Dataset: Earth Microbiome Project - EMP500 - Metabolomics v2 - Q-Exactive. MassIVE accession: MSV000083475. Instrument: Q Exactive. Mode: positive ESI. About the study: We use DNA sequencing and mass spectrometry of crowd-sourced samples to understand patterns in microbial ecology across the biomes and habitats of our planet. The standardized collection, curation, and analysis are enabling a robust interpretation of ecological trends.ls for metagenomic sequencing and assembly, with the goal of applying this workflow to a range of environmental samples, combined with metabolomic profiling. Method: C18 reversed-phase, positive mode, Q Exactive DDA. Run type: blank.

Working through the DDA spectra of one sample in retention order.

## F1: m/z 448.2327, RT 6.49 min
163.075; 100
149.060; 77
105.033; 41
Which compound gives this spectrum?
Ion formula probably C24H34NO7+. Likely class: Benzene and substituted derivatives. (p = 0.80).
Peak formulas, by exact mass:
163.075 C10H11O2+
149.060 C9H9O2+
105.033 C7H5O+

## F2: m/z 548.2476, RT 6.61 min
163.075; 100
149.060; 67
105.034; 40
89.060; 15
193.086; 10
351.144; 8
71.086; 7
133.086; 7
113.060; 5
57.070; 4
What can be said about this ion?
Ion C28H38NO10+, likely [M+NH4]+ of C28H34O10; structure open. Likely class: Benzene and substituted derivatives. (p = 0.96).
Peak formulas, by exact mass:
351.144 C18H23O7+
193.086 C11H13O3+
163.075 C10H11O2+
149.060 C9H9O2+
133.086 C6H13O3+
113.060 C6H9O2+
105.034 C7H5O+
89.060 C4H9O2+
71.086 C5H11+
57.070 C4H9+

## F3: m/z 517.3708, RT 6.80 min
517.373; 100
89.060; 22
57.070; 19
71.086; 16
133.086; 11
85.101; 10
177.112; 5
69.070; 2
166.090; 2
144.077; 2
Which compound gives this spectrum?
Ion C26H54NaO8+, likely [M+Na]+ of C26H54O8; structure open. Another ion of the same compound would help confirm this. (p = 0.92).
Peak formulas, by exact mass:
517.373 precursor
177.112 C8H17O4+
133.086 C6H13O3+
89.060 C4H9O2+
85.101 C6H13+
71.086 C5H11+
69.070 C5H9+
57.070 C4H9+

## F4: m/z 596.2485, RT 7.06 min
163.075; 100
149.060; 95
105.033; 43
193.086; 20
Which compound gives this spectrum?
Ion C32H38NO10+, likely [M+NH4]+ of C32H34O10; structure open. (p = 0.90).
Peak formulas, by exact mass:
193.086 C11H13O3+
163.075 C10H11O2+
149.060 C9H9O2+
105.033 C7H5O+

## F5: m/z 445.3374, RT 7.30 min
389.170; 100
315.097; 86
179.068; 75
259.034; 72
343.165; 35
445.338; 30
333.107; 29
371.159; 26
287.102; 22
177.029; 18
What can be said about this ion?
No confident match or formula.

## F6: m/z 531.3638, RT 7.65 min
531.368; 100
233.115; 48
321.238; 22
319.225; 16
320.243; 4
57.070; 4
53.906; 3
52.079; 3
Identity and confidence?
Unknown.

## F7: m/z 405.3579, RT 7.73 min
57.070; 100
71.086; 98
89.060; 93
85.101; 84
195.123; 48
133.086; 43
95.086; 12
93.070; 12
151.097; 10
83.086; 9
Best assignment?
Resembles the [M+H]+ spectrum of 3,6,9,12-Tetraoxatetracosan-1-ol (CCCCCCCCCCCCOCCOCCOCCOCCO, m/z 363.3105); the precursor differs by +C3H6. Formula C23H48O5, [M+H]+. Probably C3H6 more (longer chain); the site is not known. The link is tentative.
Peak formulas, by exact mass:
195.123 C8H19O5+
151.097 C6H15O4+
85.101 C6H13+
83.086 C6H11+
71.086 C5H11+
57.070 C4H9+

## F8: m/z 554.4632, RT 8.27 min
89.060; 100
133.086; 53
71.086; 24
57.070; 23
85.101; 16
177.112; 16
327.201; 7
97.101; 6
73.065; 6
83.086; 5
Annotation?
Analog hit: Polidocanol | CCCCCCCCCCCCOCCOCCOCCOCCOCCOCCOCCOCCOCCO | [M+NH4]+ | delta -46.0055 | -CH2O2. Ion C29H64NO8+, neutral C29H60O8. The formula is firmer than the structure.
Peak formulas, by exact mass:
327.201 C14H31O8+
97.101 C7H13+
85.101 C6H13+
83.086 C6H11+
73.065 C4H9O+
71.086 C5H11+
57.070 C4H9+

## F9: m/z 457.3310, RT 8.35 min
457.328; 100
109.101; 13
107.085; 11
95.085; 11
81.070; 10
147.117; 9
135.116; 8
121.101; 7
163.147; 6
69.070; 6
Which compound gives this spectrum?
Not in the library, but it fragments like a known compound (CC1(C(=O)O)CCC2(C)CCC3(C)C(=C2C1)CC(=O)C1C2(C)CCC(=O)C(C)(C)C2CCC13C) offset by -12.0000 = -C. So [M+H]+ of C29H44O4. Treat the relationship as a lead only.
Peak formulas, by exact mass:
457.328 precursor
163.147 C12H19+
147.117 C11H15+
135.116 C10H15+
121.101 C9H13+
109.101 C8H13+
107.085 C8H11+
95.085 C7H11+
81.070 C6H9+
69.070 C5H9+

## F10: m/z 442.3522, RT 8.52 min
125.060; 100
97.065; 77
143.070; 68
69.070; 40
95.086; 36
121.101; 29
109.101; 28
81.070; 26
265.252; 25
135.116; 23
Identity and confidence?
The ion is C25H48NO5+. (p = 1.00).
Peak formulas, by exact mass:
265.252 C18H33O+
143.070 C7H11O3+
135.116 C10H15+
125.060 C7H9O2+
121.101 C9H13+
109.101 C8H13+
97.065 C6H9O+
95.086 C7H11+
81.070 C6H9+
69.070 C5H9+

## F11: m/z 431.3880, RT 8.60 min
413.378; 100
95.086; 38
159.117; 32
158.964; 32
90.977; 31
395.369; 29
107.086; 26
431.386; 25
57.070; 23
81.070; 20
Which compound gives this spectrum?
Ion C29H51O2+, likely [M+H]+ of C29H50O2; structure open. (p = 0.93).
Peak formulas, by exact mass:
431.386 precursor
413.378 C29H49O+ (H2O lost)
159.117 C12H15+
107.086 C8H11+
95.086 C7H11+
81.070 C6H9+
57.070 C4H9+
Candidates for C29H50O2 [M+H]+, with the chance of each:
Stigmast-4-ene-3,6-diol, CCC(CCC(C)C1CCC2C3CC(O)C4=CC(O)CCC4(C)C3CCC12C)C(C)C: 0.19
CCC(CCC(C)C1CCC2C3CC4OC45CC(O)CCC5(C)C3CCC12C)C(C)C: 0.04
24-Ethylcholest-14-ene-3,16-diol, CCC(CCC(C)C1C(O)C=C2C3CCC4CC(O)CCC4(C)C3CCC21C)C(C)C: 0.04
something else: 0.73

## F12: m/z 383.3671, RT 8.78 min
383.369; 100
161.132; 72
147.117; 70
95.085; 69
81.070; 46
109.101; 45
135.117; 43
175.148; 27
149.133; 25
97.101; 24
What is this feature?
The ion is C28H47+. Likely class: Steroids and steroid derivatives. (p = 1.00).
Peak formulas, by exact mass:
383.369 precursor
175.148 C13H19+
161.132 C12H17+
149.133 C11H17+
147.117 C11H15+
135.117 C10H15+
109.101 C8H13+
97.101 C7H13+
95.085 C7H11+
81.070 C6H9+

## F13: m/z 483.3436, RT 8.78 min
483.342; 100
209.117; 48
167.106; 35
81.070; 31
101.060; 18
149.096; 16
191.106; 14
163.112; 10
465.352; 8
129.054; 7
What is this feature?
The ion is C29H48NaO4+. Another ion of the same compound would help confirm this. (p = 0.90).
Peak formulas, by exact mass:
483.342 precursor
209.117 C12H17O3+
191.106 C12H15O2+
167.106 C10H15O2+
163.112 C11H15O+
149.096 C10H13O+
129.054 C6H9O3+
101.060 C5H9O2+
81.070 C6H9+

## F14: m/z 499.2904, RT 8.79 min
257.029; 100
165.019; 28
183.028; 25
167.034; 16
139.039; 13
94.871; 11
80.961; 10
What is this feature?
No confident match or formula.

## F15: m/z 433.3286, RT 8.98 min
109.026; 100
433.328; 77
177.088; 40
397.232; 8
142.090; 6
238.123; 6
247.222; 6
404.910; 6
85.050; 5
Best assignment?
The ion is C25H46NaO4+. Another ion of the same compound would help confirm this. (p = 0.92).
Peak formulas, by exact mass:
433.328 precursor
177.088 C9H14NaO2+
109.026 C4H6NaO2+
